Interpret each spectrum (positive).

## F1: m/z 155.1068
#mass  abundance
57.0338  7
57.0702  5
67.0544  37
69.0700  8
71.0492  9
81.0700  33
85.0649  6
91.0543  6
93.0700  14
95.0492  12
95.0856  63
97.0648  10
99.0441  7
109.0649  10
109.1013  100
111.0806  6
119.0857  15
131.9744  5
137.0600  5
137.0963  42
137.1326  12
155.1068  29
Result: Composition C9H15O2+; not identified further. Confidence 1.00. Elutes at 747 s.
Peak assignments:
- 57.0338 C3H5O+ (C6H10O lost)
- 57.0702 C4H9+ (C5H6O2 lost)
- 67.0544 C5H7+ (C4H8O2 lost)
- 69.0700 C5H9+ (C4H6O2 lost)
- 71.0492 C4H7O+ (C5H8O lost)
- 81.0700 C6H9+ (C3H6O2 lost)
- 85.0649 C5H9O+ (C4H6O lost)
- 91.0543 C7H7+ (C2H8O2 lost)
- 93.0700 C7H9+ (C2H6O2 lost)
- 95.0492 C6H7O+ (C3H8O lost)
- 95.0856 C7H11+ (C2H4O2 lost)
- 97.0648 C6H9O+ (C3H6O lost)
- 99.0441 C5H7O2+ (C4H8 lost)
- 109.0649 C7H9O+ (C2H6O lost)
- 109.1013 C8H13+ (CH2O2 lost)
- 111.0806 C7H11O+ (C2H4O lost)
- 119.0857 C9H11+ (2 H2O lost)
- 137.0963 C9H13O+ (H2O lost)
- 155.1068 C9H15O2+ (precursor)

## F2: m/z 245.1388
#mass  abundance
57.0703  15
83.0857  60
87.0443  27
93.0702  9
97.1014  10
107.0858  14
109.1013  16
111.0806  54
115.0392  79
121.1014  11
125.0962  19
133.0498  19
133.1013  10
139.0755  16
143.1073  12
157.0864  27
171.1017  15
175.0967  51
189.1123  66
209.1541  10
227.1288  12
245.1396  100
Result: Best ion formula, uncertain: C12H21O5+. Confidence 0.84. Elutes at 755 s.
Peak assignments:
- 57.0703 C4H9+
- 83.0857 C6H11+
- 87.0443 C4H7O2+
- 93.0702 C7H9+
- 97.1014 C7H13+
- 107.0858 C8H11+
- 109.1013 C8H13+
- 111.0806 C7H11O+
- 115.0392 C5H7O3+
- 125.0962 C8H13O+
- 133.0498 C5H9O4+
- 133.1013 C10H13+
- 139.0755 C8H11O2+
- 143.1073 C8H15O2+
- 157.0864 C8H13O3+ (C4H8O2 lost)
- 171.1017 C9H15O3+ (C3H6O2 lost)
- 175.0967 C8H15O4+ (C4H6O lost)
- 189.1123 C9H17O4+ (C3H4O lost)
- 227.1288 C12H19O4+ (H2O lost)
- 245.1396 C12H21O5+ (precursor)

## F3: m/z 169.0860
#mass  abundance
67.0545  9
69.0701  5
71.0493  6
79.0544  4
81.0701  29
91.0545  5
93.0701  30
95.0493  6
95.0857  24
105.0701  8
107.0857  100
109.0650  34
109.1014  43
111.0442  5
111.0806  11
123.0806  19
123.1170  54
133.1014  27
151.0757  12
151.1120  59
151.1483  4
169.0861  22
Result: C9H13O3+; most likely C9H12O3 as [M+H]+. No structure assigned. Confidence 0.92. Elutes at 748 s.
Peak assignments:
- 67.0545 C5H7+
- 69.0701 C5H9+
- 71.0493 C4H7O+ (C5H6O2 lost)
- 79.0544 C6H7+ (C3H6O3 lost)
- 81.0701 C6H9+ (C3H4O3 lost)
- 91.0545 C7H7+ (C2H6O3 lost)
- 93.0701 C7H9+ (C2H4O3 lost)
- 95.0493 C6H7O+ (C3H6O2 lost)
- 95.0857 C7H11+ (C2H2O3 lost)
- 105.0701 C8H9+ (CH2O2 + H2O lost)
- 107.0857 C8H11+ (CH2O3 lost)
- 109.0650 C7H9O+ (C2H4O2 lost)
- 111.0442 C6H7O2+ (C3H6O lost)
- 111.0806 C7H11O+ (C2H2O2 lost)
- 123.0806 C8H11O+ (CH2O2 lost)
- 151.0757 C9H11O2+ (H2O lost)
- 169.0861 C9H13O3+ (precursor)

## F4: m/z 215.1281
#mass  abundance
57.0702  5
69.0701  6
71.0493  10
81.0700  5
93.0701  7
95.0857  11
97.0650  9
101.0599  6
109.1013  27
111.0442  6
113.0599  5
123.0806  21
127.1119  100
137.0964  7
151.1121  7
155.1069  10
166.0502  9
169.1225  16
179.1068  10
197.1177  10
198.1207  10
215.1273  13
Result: C11H19O4+; most likely C11H18O4 as [M+H]+. No structure assigned. Confidence 0.90. Elutes at 743 s.
Peak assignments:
- 57.0702 C4H9+
- 69.0701 C5H9+
- 71.0493 C4H7O+
- 81.0700 C6H9+
- 93.0701 C7H9+
- 95.0857 C7H11+
- 97.0650 C6H9O+
- 101.0599 C5H9O2+
- 109.1013 C8H13+
- 111.0442 C6H7O2+
- 113.0599 C6H9O2+
- 123.0806 C8H11O+ (C3H8O3 lost)
- 127.1119 C8H15O+ (C3H4O3 lost)
- 137.0964 C9H13O+ (C2H6O3 lost)
- 151.1121 C10H15O+ (CH2O2 + H2O lost)
- 155.1069 C9H15O2+ (C2H4O2 lost)
- 169.1225 C10H17O2+ (CH2O2 lost)
- 179.1068 C11H15O2+ (2 H2O lost)
- 197.1177 C11H17O3+ (H2O lost)
- 215.1273 C11H19O4+ (precursor)

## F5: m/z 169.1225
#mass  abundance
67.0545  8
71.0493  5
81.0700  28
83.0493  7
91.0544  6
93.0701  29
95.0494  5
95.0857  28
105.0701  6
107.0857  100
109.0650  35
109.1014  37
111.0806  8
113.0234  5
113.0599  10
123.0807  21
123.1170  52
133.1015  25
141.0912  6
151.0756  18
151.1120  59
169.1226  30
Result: Composition C10H17O2+; not identified further. Confidence 1.00. Elutes at 756 s.
Peak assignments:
- 67.0545 C5H7+
- 71.0493 C4H7O+ (C6H10O lost)
- 81.0700 C6H9+ (C4H8O2 lost)
- 83.0493 C5H7O+ (C5H10O lost)
- 91.0544 C7H7+ (C3H10O2 lost)
- 93.0701 C7H9+ (C3H8O2 lost)
- 95.0494 C6H7O+ (C4H10O lost)
- 95.0857 C7H11+ (C3H6O2 lost)
- 105.0701 C8H9+ (C2H8O2 lost)
- 107.0857 C8H11+ (C2H6O2 lost)
- 109.0650 C7H9O+ (C3H8O lost)
- 109.1014 C8H13+ (C2H4O2 lost)
- 111.0806 C7H11O+ (C3H6O lost)
- 113.0599 C6H9O2+ (C4H8 lost)
- 123.0807 C8H11O+ (C2H6O lost)
- 123.1170 C9H15+ (CH2O2 lost)
- 133.1015 C10H13+ (2 H2O lost)
- 141.0912 C8H13O2+ (C2H4 lost)
- 151.1120 C10H15O+ (H2O lost)
- 169.1226 C10H17O2+ (precursor)

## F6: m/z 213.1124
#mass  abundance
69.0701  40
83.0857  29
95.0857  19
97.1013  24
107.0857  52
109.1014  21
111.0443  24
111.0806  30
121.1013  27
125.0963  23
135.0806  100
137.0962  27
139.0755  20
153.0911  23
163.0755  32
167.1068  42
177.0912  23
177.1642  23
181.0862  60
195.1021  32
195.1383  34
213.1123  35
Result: Composition C11H17O4+; not identified further. Confidence 1.00. Elutes at 757 s.
Peak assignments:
- 69.0701 C5H9+
- 83.0857 C6H11+
- 95.0857 C7H11+
- 97.1013 C7H13+
- 107.0857 C8H11+
- 109.1014 C8H13+
- 111.0443 C6H7O2+
- 111.0806 C7H11O+
- 125.0963 C8H13O+ (C3H4O3 lost)
- 135.0806 C9H11O+ (C2H6O3 lost)
- 137.0962 C9H13O+ (C2H4O3 lost)
- 139.0755 C8H11O2+ (C3H6O2 lost)
- 153.0911 C9H13O2+ (C2H4O2 lost)
- 163.0755 C10H11O2+ (CH6O2 lost)
- 167.1068 C10H15O2+ (CH2O2 lost)
- 177.0912 C11H13O2+ (2 H2O lost)
- 181.0862 C10H13O3+ (CH4O lost)
- 195.1021 C11H15O3+ (H2O lost)
- 213.1123 C11H17O4+ (precursor)

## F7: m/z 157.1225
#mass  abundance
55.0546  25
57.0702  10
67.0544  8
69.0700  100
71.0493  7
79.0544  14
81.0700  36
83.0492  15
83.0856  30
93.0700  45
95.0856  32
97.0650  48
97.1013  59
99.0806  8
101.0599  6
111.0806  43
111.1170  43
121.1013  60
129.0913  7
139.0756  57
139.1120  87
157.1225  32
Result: C9H17O2+; most likely C9H16O2 as [M+H]+. No structure assigned. Likely class: Lactones. Confidence 0.93. Elutes at 746 s.
Peak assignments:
- 55.0546 C4H7+
- 57.0702 C4H9+
- 67.0544 C5H7+ (C4H10O2 lost)
- 69.0700 C5H9+ (C4H8O2 lost)
- 71.0493 C4H7O+ (C5H10O lost)
- 79.0544 C6H7+ (C3H10O2 lost)
- 81.0700 C6H9+ (C3H8O2 lost)
- 83.0492 C5H7O+ (C4H10O lost)
- 83.0856 C6H11+ (C3H6O2 lost)
- 93.0700 C7H9+ (C2H8O2 lost)
- 95.0856 C7H11+ (C2H6O2 lost)
- 97.0650 C6H9O+ (C3H8O lost)
- 97.1013 C7H13+ (C2H4O2 lost)
- 99.0806 C6H11O+ (C3H6O lost)
- 101.0599 C5H9O2+ (C4H8 lost)
- 111.0806 C7H11O+ (C2H6O lost)
- 111.1170 C8H15+ (CH2O2 lost)
- 129.0913 C7H13O2+ (C2H4 lost)
- 139.1120 C9H15O+ (H2O lost)
- 157.1225 C9H17O2+ (precursor)
Candidates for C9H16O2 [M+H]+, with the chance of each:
- Delta-nonalactone, CCCCC1CCCC(=O)O1: 0.10
- Allyl hexanoate, C=CCOC(=O)CCCCC: 0.08
- Hept-trans-2-en-1-yl acetate, CCCCC=CCOC(C)=O: 0.06
- 8-ethyloxocan-2-one, CCC1CCCCCC(=O)O1: 0.06
- -Nonanolactone, CCCCCC1CCC(=O)O1: 0.05
- something else: 0.65

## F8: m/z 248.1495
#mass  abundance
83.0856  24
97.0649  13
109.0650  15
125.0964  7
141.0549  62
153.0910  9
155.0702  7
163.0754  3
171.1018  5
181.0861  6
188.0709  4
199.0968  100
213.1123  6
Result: C11H22NO5+; most likely C11H18O5 as [M+NH4]+. No structure assigned. Confidence 0.98. Elutes at 741 s.
Peak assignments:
- 83.0856 C6H11+
- 97.0649 C6H9O+
- 109.0650 C7H9O+
- 125.0964 C8H13O+
- 153.0910 C9H13O2+ (C2H9NO3 lost)
- 155.0702 C8H11O3+ (C3H11NO2 lost)
- 171.1018 C9H15O3+ (C2H7NO2 lost)
- 181.0861 C10H13O3+ (CH9NO2 lost)
- 199.0968 C10H15O4+ (CH7NO lost)
- 213.1123 C11H17O4+ (H2O + NH3 lost)

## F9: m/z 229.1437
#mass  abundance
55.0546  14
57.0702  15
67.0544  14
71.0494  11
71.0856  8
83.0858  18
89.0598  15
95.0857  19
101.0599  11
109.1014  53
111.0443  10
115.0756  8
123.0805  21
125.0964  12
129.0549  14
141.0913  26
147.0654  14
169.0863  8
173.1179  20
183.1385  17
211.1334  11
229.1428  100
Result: C12H21O4+; most likely C12H20O4 as [M+H]+. No structure assigned. Confidence 0.84. Elutes at 738 s.
Peak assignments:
- 55.0546 C4H7+
- 57.0702 C4H9+
- 67.0544 C5H7+
- 71.0494 C4H7O+
- 71.0856 C5H11+
- 83.0858 C6H11+
- 89.0598 C4H9O2+
- 95.0857 C7H11+
- 101.0599 C5H9O2+
- 109.1014 C8H13+
- 111.0443 C6H7O2+
- 115.0756 C6H11O2+
- 123.0805 C8H11O+
- 125.0964 C8H13O+
- 129.0549 C6H9O3+
- 141.0913 C8H13O2+ (C4H8O2 lost)
- 147.0654 C6H11O4+ (C6H10 lost)
- 169.0863 C9H13O3+ (C3H8O lost)
- 173.1179 C9H17O3+ (C3H4O lost)
- 183.1385 C11H19O2+ (CH2O2 lost)
- 211.1334 C12H19O3+ (H2O lost)
- 229.1428 C12H21O4+ (precursor)

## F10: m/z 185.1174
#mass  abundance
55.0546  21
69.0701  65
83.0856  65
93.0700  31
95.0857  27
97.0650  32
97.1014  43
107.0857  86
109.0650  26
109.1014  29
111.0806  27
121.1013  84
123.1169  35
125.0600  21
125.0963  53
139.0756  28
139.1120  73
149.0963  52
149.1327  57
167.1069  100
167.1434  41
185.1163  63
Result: C10H17O3+; most likely C10H16O3 as [M+H]+. No structure assigned. Confidence 0.91. Elutes at 741 s.
Peak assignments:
- 55.0546 C4H7+
- 69.0701 C5H9+
- 83.0856 C6H11+
- 93.0700 C7H9+ (C3H8O3 lost)
- 95.0857 C7H11+ (C3H6O3 lost)
- 97.0650 C6H9O+ (C4H8O2 lost)
- 97.1014 C7H13+ (C3H4O3 lost)
- 107.0857 C8H11+ (C2H6O3 lost)
- 109.0650 C7H9O+ (C3H8O2 lost)
- 109.1014 C8H13+ (C2H4O3 lost)
- 111.0806 C7H11O+ (C3H6O2 lost)
- 123.1169 C9H15+ (CH2O3 lost)
- 125.0600 C7H9O2+ (C3H8O lost)
- 125.0963 C8H13O+ (C2H4O2 lost)
- 139.0756 C8H11O2+ (C2H6O lost)
- 139.1120 C9H15O+ (CH2O2 lost)
- 149.0963 C10H13O+ (2 H2O lost)
- 167.1069 C10H15O2+ (H2O lost)
- 185.1163 C10H17O3+ (precursor)

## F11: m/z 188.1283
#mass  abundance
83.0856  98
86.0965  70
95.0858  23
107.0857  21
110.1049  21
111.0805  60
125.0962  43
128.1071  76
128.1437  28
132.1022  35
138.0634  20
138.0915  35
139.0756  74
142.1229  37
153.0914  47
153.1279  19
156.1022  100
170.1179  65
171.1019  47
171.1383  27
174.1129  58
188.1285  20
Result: Composition C9H18NO3+; not identified further. Confidence 1.00. Elutes at 743 s.
Peak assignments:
- 83.0856 C6H11+
- 86.0965 C5H12N+
- 95.0858 C7H11+ (C2H7NO3 lost)
- 107.0857 C8H11+ (CH7NO3 lost)
- 111.0805 C7H11O+ (C2H7NO2 lost)
- 125.0962 C8H13O+ (CH5NO2 lost)
- 128.1071 C7H14NO+ (C2H4O2 lost)
- 132.1022 C6H14NO2+ (C3H4O lost)
- 138.0915 C8H12NO+ (CH6O2 lost)
- 139.0756 C8H11O2+ (CH7NO lost)
- 142.1229 C8H16NO+ (CH2O2 lost)
- 153.0914 C9H13O2+ (H2O + NH3 lost)
- 156.1022 C8H14NO2+ (CH4O lost)
- 170.1179 C9H16NO2+ (H2O lost)
- 171.1019 C9H15O3+ (NH3 lost)
- 174.1129 C8H16NO3+ (CH2 lost)
- 188.1285 C9H18NO3+ (precursor)

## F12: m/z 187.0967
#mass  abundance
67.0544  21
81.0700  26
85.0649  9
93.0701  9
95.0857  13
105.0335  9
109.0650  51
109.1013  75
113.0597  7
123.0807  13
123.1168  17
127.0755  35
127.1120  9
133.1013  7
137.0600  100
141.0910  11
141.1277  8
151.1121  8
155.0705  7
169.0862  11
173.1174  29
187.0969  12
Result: C9H15O4+; most likely C9H14O4 as [M+H]+. No structure assigned. Confidence 0.95. Elutes at 737 s.
Peak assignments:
- 67.0544 C5H7+
- 81.0700 C6H9+
- 85.0649 C5H9O+
- 93.0701 C7H9+ (C2H6O4 lost)
- 95.0857 C7H11+ (C2H4O4 lost)
- 105.0335 C7H5O+ (C2H10O3 lost)
- 109.0650 C7H9O+ (C2H6O3 lost)
- 109.1013 C8H13+ (CH2O4 lost)
- 113.0597 C6H9O2+ (C3H6O2 lost)
- 123.0807 C8H11O+ (CH2O2 + H2O lost)
- 127.0755 C7H11O2+ (C2H4O2 lost)
- 137.0600 C8H9O2+ (CH6O2 lost)
- 141.0910 C8H13O2+ (CH2O2 lost)
- 155.0705 C8H11O3+ (CH4O lost)
- 169.0862 C9H13O3+ (H2O lost)
- 187.0969 C9H15O4+ (precursor)

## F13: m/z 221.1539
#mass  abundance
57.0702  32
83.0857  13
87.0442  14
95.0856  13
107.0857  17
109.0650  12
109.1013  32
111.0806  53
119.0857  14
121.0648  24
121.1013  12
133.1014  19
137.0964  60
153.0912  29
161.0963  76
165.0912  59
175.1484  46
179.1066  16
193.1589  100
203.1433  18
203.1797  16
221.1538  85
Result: Composition C14H21O2+; not identified further. Confidence 1.00. Elutes at 736 s.
Peak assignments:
- 57.0702 C4H9+
- 83.0857 C6H11+
- 87.0442 C4H7O2+
- 95.0856 C7H11+
- 107.0857 C8H11+
- 109.0650 C7H9O+
- 109.1013 C8H13+
- 111.0806 C7H11O+
- 119.0857 C9H11+
- 121.0648 C8H9O+
- 133.1014 C10H13+ (C4H8O2 lost)
- 137.0964 C9H13O+ (C5H8O lost)
- 153.0912 C9H13O2+ (C5H8 lost)
- 161.0963 C11H13O+ (C3H8O lost)
- 165.0912 C10H13O2+ (C4H8 lost)
- 175.1484 C13H19+ (CH2O2 lost)
- 179.1066 C11H15O2+ (C3H6 lost)
- 193.1589 C13H21O+ (CO lost)
- 203.1433 C14H19O+ (H2O lost)
- 221.1538 C14H21O2+ (precursor)

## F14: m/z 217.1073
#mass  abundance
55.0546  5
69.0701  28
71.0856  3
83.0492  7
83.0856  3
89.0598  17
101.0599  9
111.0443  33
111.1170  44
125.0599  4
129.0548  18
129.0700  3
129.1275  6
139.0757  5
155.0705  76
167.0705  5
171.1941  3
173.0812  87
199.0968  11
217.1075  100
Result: Best ion formula, uncertain: C10H17O5+. Confidence 0.82. Elutes at 756 s.
Peak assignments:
- 55.0546 C4H7+
- 69.0701 C5H9+
- 83.0492 C5H7O+
- 89.0598 C4H9O2+
- 101.0599 C5H9O2+
- 111.0443 C6H7O2+
- 111.1170 C8H15+
- 125.0599 C7H9O2+ (C3H8O3 lost)
- 129.0548 C6H9O3+ (C4H8O2 lost)
- 129.1275 C8H17O+ (C2O4 lost)
- 139.0757 C8H11O2+ (C2H6O3 lost)
- 155.0705 C8H11O3+ (C2H6O2 lost)
- 167.0705 C9H11O3+ (CH6O2 lost)
- 173.0812 C8H13O4+ (C2H4O lost)
- 199.0968 C10H15O4+ (H2O lost)
- 217.1075 C10H17O5+ (precursor)

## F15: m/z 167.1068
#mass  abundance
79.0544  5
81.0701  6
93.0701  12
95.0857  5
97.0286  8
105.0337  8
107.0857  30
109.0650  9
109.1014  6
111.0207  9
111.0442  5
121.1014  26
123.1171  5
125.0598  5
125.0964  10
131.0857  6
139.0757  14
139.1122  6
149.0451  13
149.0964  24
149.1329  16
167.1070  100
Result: Composition C10H15O2+; not identified further. Confidence 1.00. Elutes at 756 s.
Peak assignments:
- 79.0544 C6H7+ (C4H8O2 lost)
- 81.0701 C6H9+ (C4H6O2 lost)
- 93.0701 C7H9+ (C3H6O2 lost)
- 95.0857 C7H11+ (C3H4O2 lost)
- 97.0286 C5H5O2+ (C5H10 lost)
- 105.0337 C7H5O+ (C3H10O lost)
- 107.0857 C8H11+ (C2H4O2 lost)
- 109.0650 C7H9O+ (C3H6O lost)
- 109.1014 C8H13+ (C2H2O2 lost)
- 111.0442 C6H7O2+ (C4H8 lost)
- 123.1171 C9H15+ (CO2 lost)
- 125.0598 C7H9O2+ (C3H6 lost)
- 125.0964 C8H13O+ (C2H2O lost)
- 131.0857 C10H11+ (2 H2O lost)
- 139.0757 C8H11O2+ (C2H4 lost)
- 139.1122 C9H15O+ (CO lost)
- 149.0964 C10H13O+ (H2O lost)
- 167.1070 C10H15O2+ (precursor)

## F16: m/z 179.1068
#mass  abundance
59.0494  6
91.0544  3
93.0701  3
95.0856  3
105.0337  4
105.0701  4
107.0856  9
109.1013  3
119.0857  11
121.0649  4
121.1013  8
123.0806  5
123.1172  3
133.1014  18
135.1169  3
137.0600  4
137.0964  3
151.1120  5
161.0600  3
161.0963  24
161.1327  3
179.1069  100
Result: Composition C11H15O2+; not identified further. Confidence 1.00. Elutes at 761 s.
Peak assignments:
- 59.0494 C3H7O+
- 91.0544 C7H7+ (C4H8O2 lost)
- 93.0701 C7H9+ (C4H6O2 lost)
- 95.0856 C7H11+ (C4H4O2 lost)
- 105.0337 C7H5O+ (C4H10O lost)
- 105.0701 C8H9+ (C3H6O2 lost)
- 107.0856 C8H11+ (C3H4O2 lost)
- 109.1013 C8H13+ (C3H2O2 lost)
- 119.0857 C9H11+ (C2H4O2 lost)
- 121.0649 C8H9O+ (C3H6O lost)
- 123.0806 C8H11O+ (C3H4O lost)
- 123.1172 C9H15+ (C2O2 lost)
- 133.1014 C10H13+ (CH2O2 lost)
- 135.1169 C10H15+ (CO2 lost)
- 137.0600 C8H9O2+ (C3H6 lost)
- 137.0964 C9H13O+ (C2H2O lost)
- 151.1120 C10H15O+ (CO lost)
- 161.0963 C11H13O+ (H2O lost)
- 179.1069 C11H15O2+ (precursor)

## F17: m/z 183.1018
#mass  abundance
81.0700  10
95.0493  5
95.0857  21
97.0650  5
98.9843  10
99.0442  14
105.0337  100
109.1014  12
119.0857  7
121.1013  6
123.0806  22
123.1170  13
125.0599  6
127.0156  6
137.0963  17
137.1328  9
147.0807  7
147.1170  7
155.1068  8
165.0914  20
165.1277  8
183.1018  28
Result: C10H15O3+; most likely C10H14O3 as [M+H]+. No structure assigned. Confidence 0.82. Elutes at 745 s.
Peak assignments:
- 81.0700 C6H9+
- 95.0493 C6H7O+ (C4H8O2 lost)
- 95.0857 C7H11+ (C3H4O3 lost)
- 97.0650 C6H9O+ (C4H6O2 lost)
- 99.0442 C5H7O2+ (C5H8O lost)
- 105.0337 C7H5O+ (C3H10O2 lost)
- 109.1014 C8H13+ (C2H2O3 lost)
- 119.0857 C9H11+ (CH2O2 + H2O lost)
- 123.0806 C8H11O+ (C2H4O2 lost)
- 125.0599 C7H9O2+ (C3H6O lost)
- 137.0963 C9H13O+ (CH2O2 lost)
- 147.0807 C10H11O+ (2 H2O lost)
- 155.1068 C9H15O2+ (CO lost)
- 165.0914 C10H13O2+ (H2O lost)
- 183.1018 C10H15O3+ (precursor)

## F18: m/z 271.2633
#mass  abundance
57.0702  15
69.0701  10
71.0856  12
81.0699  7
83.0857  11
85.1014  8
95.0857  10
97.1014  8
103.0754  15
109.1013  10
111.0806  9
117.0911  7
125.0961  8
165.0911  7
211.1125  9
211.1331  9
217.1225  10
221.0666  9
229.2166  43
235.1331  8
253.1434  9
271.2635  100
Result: Composition C17H35O2+; not identified further. Confidence 0.99. Elutes at 748 s.
Peak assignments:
- 57.0702 C4H9+
- 69.0701 C5H9+
- 71.0856 C5H11+
- 81.0699 C6H9+
- 83.0857 C6H11+
- 85.1014 C6H13+
- 95.0857 C7H11+
- 97.1014 C7H13+
- 103.0754 C5H11O2+
- 109.1013 C8H13+
- 111.0806 C7H11O+
- 117.0911 C6H13O2+
- 125.0961 C8H13O+
- 229.2166 C14H29O2+ (C3H6 lost)
- 271.2635 C17H35O2+ (precursor)
Candidates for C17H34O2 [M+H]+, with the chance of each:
- Isopropyl myristate, CCCCCCCCCCCCCC(=O)OC(C)C: 0.11
- something else: 0.89

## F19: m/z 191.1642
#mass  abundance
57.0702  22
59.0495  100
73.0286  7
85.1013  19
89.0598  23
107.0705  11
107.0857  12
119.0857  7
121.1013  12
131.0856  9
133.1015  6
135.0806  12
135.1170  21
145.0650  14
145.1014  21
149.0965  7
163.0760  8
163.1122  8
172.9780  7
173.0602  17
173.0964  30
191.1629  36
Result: C10H23O3+; most likely C10H22O3 as [M+H]+. No structure assigned. Likely class: Organooxygen compounds. Confidence 0.96. Elutes at 749 s.
Peak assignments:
- 57.0702 C4H9+
- 59.0495 C3H7O+
- 73.0286 C3H5O2+
- 85.1013 C6H13+
- 89.0598 C4H9O2+
- 107.0705 C4H11O3+ (C6H12 lost)
- 107.0857 C8H11+ (C2H12O3 lost)
- 191.1629 C10H23O3+ (precursor)

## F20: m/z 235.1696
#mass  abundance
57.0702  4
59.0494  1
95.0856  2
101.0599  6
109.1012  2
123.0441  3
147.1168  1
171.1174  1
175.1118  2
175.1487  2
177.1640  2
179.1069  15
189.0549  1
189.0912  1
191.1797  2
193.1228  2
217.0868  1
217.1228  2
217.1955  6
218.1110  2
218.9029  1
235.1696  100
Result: C15H23O2+; most likely C15H22O2 as [M+H]+. No structure assigned. Confidence 0.95. Elutes at 744 s.
Peak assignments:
- 57.0702 C4H9+
- 59.0494 C3H7O+
- 95.0856 C7H11+
- 101.0599 C5H9O2+
- 109.1012 C8H13+
- 123.0441 C7H7O2+
- 147.1168 C11H15+ (C4H8O2 lost)
- 171.1174 C13H15+ (C2H8O2 lost)
- 175.1118 C12H15O+ (C3H8O lost)
- 175.1487 C13H19+ (C2H4O2 lost)
- 177.1640 C13H21+ (C2H2O2 lost)
- 179.1069 C11H15O2+ (C4H8 lost)
- 191.1797 C14H23+ (CO2 lost)
- 193.1228 C12H17O2+ (C3H6 lost)
- 235.1696 C15H23O2+ (precursor)

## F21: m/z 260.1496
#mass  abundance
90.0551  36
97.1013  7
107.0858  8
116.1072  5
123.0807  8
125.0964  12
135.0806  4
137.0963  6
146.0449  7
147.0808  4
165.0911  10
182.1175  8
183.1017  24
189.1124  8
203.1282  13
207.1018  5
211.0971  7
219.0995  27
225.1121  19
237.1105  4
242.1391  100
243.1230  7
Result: C12H22NO5+; most likely C12H21NO5 as [M+H]+. No structure assigned. Confidence 0.92. Elutes at 759 s.
Peak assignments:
- 90.0551 C3H8NO2+
- 97.1013 C7H13+
- 107.0858 C8H11+
- 116.1072 C6H14NO+
- 123.0807 C8H11O+
- 125.0964 C8H13O+
- 135.0806 C9H11O+
- 137.0963 C9H13O+
- 146.0449 C5H8NO4+
- 147.0808 C10H11O+
- 165.0911 C10H13O2+ (C2H9NO3 lost)
- 182.1175 C10H16NO2+ (C2H6O3 lost)
- 183.1017 C10H15O3+ (C2H7NO2 lost)
- 189.1124 C9H17O4+ (C3H5NO lost)
- 203.1282 C10H19O4+ (C2H3NO lost)
- 207.1018 C12H15O3+ (2 H2O + NH3 lost)
- 211.0971 C11H15O4+ (CH7NO lost)
- 225.1121 C12H17O4+ (H2O + NH3 lost)
- 242.1391 C12H20NO4+ (H2O lost)
- 243.1230 C12H19O5+ (NH3 lost)
Candidates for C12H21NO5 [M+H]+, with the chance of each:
- CC(NC(=O)CCCCCCCC(=O)O)C(=O)O (in silico): 0.13
- 10-(carboxymethylamino)-10-oxodecanoic acid, O=C(O)CCCCCCCCC(=O)NCC(=O)O: 0.06
- 9-(2-carboxyethylamino)-9-oxononanoic acid, O=C(O)CCCCCCCC(=O)NCCC(=O)O (in silico): 0.04
- CN(CC(=O)O)C(=O)CCCCCCCC(=O)O (in silico): 0.03
- something else: 0.74

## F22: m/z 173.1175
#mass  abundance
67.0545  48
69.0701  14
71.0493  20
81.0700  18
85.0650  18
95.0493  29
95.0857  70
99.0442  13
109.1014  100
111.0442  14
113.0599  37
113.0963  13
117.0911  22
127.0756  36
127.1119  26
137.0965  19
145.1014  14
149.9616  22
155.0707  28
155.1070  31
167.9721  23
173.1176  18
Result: C9H17O3+; most likely C9H16O3 as [M+H]+. No structure assigned. Confidence 0.97. Elutes at 755 s.
Peak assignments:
- 67.0545 C5H7+
- 69.0701 C5H9+
- 71.0493 C4H7O+
- 81.0700 C6H9+ (C3H8O3 lost)
- 85.0650 C5H9O+ (C4H8O2 lost)
- 95.0493 C6H7O+ (C3H10O2 lost)
- 95.0857 C7H11+ (C2H6O3 lost)
- 99.0442 C5H7O2+ (C4H10O lost)
- 109.1014 C8H13+ (CH2O2 + H2O lost)
- 111.0442 C6H7O2+ (C3H10O lost)
- 113.0599 C6H9O2+ (C3H8O lost)
- 113.0963 C7H13O+ (C2H4O2 lost)
- 117.0911 C6H13O2+ (C3H4O lost)
- 127.0756 C7H11O2+ (C2H6O lost)
- 127.1119 C8H15O+ (CH2O2 lost)
- 137.0965 C9H13O+ (2 H2O lost)
- 155.1070 C9H15O2+ (H2O lost)
- 173.1176 C9H17O3+ (precursor)

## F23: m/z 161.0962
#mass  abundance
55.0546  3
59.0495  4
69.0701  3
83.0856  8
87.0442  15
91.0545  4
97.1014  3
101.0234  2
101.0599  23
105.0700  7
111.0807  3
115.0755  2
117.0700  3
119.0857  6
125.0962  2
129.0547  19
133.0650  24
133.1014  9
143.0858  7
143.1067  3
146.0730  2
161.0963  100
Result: Composition C11H13O+; not identified further. Confidence 0.94. Elutes at 748 s.
Peak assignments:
- 55.0546 C4H7+
- 59.0495 C3H7O+
- 69.0701 C5H9+ (C6H4O lost)
- 91.0545 C7H7+ (C4H6O lost)
- 105.0700 C8H9+ (C3H4O lost)
- 111.0807 C7H11O+ (C4H2 lost)
- 117.0700 C9H9+ (C2H4O lost)
- 119.0857 C9H11+ (C2H2O lost)
- 133.0650 C9H9O+ (C2H4 lost)
- 133.1014 C10H13+ (CO lost)
- 143.0858 C11H11+ (H2O lost)
- 161.0963 C11H13O+ (precursor)

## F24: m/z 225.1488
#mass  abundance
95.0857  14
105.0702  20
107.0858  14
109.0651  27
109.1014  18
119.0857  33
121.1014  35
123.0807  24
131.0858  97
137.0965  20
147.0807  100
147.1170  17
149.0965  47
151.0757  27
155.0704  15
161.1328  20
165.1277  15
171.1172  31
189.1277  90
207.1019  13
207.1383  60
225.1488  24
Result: C13H21O3+; most likely C13H20O3 as [M+H]+. No structure assigned. Confidence 0.82. Elutes at 754 s.
Peak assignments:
- 95.0857 C7H11+
- 105.0702 C8H9+
- 107.0858 C8H11+
- 109.0651 C7H9O+
- 109.1014 C8H13+
- 119.0857 C9H11+
- 123.0807 C8H11O+
- 131.0858 C10H11+ (C3H10O3 lost)
- 137.0965 C9H13O+ (C4H8O2 lost)
- 147.0807 C10H11O+ (C3H10O2 lost)
- 147.1170 C11H15+ (C2H6O3 lost)
- 149.0965 C10H13O+ (C3H8O2 lost)
- 151.0757 C9H11O2+ (C4H10O lost)
- 155.0704 C8H11O3+ (C5H10 lost)
- 161.1328 C12H17+ (CH2O2 + H2O lost)
- 165.1277 C11H17O+ (C2H4O2 lost)
- 171.1172 C13H15+ (3 H2O lost)
- 189.1277 C13H17O+ (2 H2O lost)
- 207.1383 C13H19O2+ (H2O lost)
- 225.1488 C13H21O3+ (precursor)

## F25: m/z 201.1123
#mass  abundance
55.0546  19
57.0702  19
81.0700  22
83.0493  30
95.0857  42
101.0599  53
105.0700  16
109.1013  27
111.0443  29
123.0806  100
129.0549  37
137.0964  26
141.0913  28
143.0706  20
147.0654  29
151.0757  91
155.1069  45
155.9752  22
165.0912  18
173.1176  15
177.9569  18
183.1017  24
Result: Composition C10H17O4+; not identified further. Confidence 1.00. Elutes at 750 s.
Peak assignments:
- 55.0546 C4H7+
- 57.0702 C4H9+
- 81.0700 C6H9+
- 83.0493 C5H7O+
- 95.0857 C7H11+
- 101.0599 C5H9O2+
- 105.0700 C8H9+ (C2H8O4 lost)
- 109.1013 C8H13+ (C2H4O4 lost)
- 111.0443 C6H7O2+ (C4H10O2 lost)
- 123.0806 C8H11O+ (C2H6O3 lost)
- 129.0549 C6H9O3+ (C4H8O lost)
- 137.0964 C9H13O+ (CH2O2 + H2O lost)
- 141.0913 C8H13O2+ (C2H4O2 lost)
- 143.0706 C7H11O3+ (C3H6O lost)
- 147.0654 C6H11O4+ (C4H6 lost)
- 151.0757 C9H11O2+ (CH6O2 lost)
- 155.1069 C9H15O2+ (CH2O2 lost)
- 165.0912 C10H13O2+ (2 H2O lost)
- 173.1176 C9H17O3+ (CO lost)
- 183.1017 C10H15O3+ (H2O lost)

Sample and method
Source given for the study: environmental samples
Extract: PPL solid-phase extraction
Material: algae extract
Method: laboratory 24
Study: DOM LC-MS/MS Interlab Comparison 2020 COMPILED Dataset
